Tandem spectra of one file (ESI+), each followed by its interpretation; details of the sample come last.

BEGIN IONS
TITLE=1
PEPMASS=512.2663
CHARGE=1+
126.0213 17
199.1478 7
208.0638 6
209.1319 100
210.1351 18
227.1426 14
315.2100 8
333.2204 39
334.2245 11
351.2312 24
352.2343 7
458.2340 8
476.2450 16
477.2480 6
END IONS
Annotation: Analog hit: Taurocholic acid | CC(CCC(=O)NCCS(=O)(=O)O)C1CCC2C3C(O)CC4CC(O)CCC4(C)C3CC(O)C12C | [M+H-H2O]+ | delta +13.9793 | +O -H2. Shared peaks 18, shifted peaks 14. Ion formula C26H42NO7S+. The formula is firmer than the structure. RT 4.3 min.
Fragment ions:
m/z 126.0213 C2H8NO3S+
m/z 199.1478 C15H19+
m/z 208.0638 C7H14NO4S+
m/z 209.1319 C16H17+
m/z 227.1426 C16H19O+
m/z 333.2204 C24H29O+
m/z 351.2312 C24H31O2+
m/z 476.2450 C26H38NO5S+

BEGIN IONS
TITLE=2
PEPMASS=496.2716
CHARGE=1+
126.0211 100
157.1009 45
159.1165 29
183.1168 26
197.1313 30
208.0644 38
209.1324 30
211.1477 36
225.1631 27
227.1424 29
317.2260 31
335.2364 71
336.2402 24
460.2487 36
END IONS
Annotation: Ion formula C26H42NO6S+; adduct and structure open. RT 4.4 min.
Fragment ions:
m/z 126.0211 C2H8NO3S+
m/z 157.1009 C12H13+
m/z 159.1165 C12H15+
m/z 183.1168 C14H15+
m/z 197.1313 C15H17+
m/z 208.0644 C7H14NO4S+
m/z 209.1324 C16H17+
m/z 211.1477 C16H19+
m/z 225.1631 C17H21+
m/z 227.1424 C16H19O+
m/z 317.2260 C24H29+
m/z 335.2364 C24H31O+
m/z 460.2487 C26H38NO4S+

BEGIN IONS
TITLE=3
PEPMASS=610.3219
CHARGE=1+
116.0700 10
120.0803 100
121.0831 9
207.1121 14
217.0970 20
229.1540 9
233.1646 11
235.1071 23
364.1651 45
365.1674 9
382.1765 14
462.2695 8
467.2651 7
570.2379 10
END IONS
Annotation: Ion C32H44N5O7+, likely [M+H]+ of C32H43N5O7; structure open. RT 4.4 min.
Fragment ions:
m/z 116.0700 C5H10NO2+
m/z 120.0803 C8H10N+
m/z 207.1121 C11H15N2O2+
m/z 217.0970 C12H13N2O2+
m/z 229.1540 C11H21N2O3+
m/z 233.1646 C14H21N2O+
m/z 235.1071 C12H15N2O3+
m/z 364.1651 C21H22N3O3+
m/z 382.1765 C21H24N3O4+
m/z 462.2695 C23H36N5O5+
m/z 467.2651 C26H35N4O4+
Structure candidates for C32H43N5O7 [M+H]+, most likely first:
0.14 CC(C)CC(NC(=O)C(Cc1ccccc1)NC(=O)C(CO)NC(=O)C(N)Cc1ccccc1)C(=O)N1CCCC1C(=O)O (in silico)
0.10 CCC(C)C(NC(=O)C(Cc1ccccc1)NC(=O)C(CO)NC(=O)C(N)Cc1ccccc1)C(=O)N1CCCC1C(=O)O (in silico)
0.76 none of these

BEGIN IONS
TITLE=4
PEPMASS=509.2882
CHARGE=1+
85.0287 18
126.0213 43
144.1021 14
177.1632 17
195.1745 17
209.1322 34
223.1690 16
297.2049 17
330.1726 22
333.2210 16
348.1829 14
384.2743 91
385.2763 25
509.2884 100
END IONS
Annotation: Ion C23H45N2O8S+, likely [M+H]+ of C23H44N2O8S; structure open. Class: Fatty Acyls. RT 4.4 min.
Fragment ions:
m/z 85.0287 C4H5O2+
m/z 126.0213 C2H8NO3S+
m/z 144.1021 C7H14NO2+
m/z 177.1632 C13H21+
m/z 195.1745 C13H23O+
m/z 223.1690 C14H23O2+
m/z 297.2049 C17H29O4+
m/z 330.1726 C16H28NO4S+
m/z 333.2210 C16H33N2O3S+
m/z 348.1829 C16H30NO5S+
m/z 384.2743 C21H38NO5+
m/z 509.2884 precursor
Structure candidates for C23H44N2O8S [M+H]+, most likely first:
0.23 C[N+](C)(C)CC(CC(=O)[O-])OC(=O)CCCCCCCCCCCCC(=O)NCCS(=O)(=O)O (in silico)
0.77 none of these

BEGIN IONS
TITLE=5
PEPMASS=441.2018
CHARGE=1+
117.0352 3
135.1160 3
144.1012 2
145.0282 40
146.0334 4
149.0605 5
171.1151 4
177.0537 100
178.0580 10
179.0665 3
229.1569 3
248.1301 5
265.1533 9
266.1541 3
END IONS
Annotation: Tentative: Diferuloyl putrescine (C24H28N2O6, [M+H]+), COc1cc(C=CC(=O)NCCCCNC(=O)C=Cc2ccc(O)c(OC)c2)ccc1O, or a close isomer. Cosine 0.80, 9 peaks. RT 4.5 min.
Fragment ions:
m/z 145.0282 C9H5O2+
m/z 149.0605 C9H9O2+
m/z 177.0537 C10H9O3+
m/z 265.1533 C14H21N2O3+

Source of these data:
Sample origin: Acinonyx jubatus
Mass spectrometer: maXis
Preparation in this study: Dried feces extracted with methanol-water (1:1); sulfadimethoxine internal standard; C18 reverse-phase UHPLC with Bruker maXis Impact HD, positive ESI, data-dependent MS/MS.
This injection: treatment: diet change to new meat diet; method: C18 positive ESI maXis; time: Pre-transition; material: feces; health: healthy
Dataset: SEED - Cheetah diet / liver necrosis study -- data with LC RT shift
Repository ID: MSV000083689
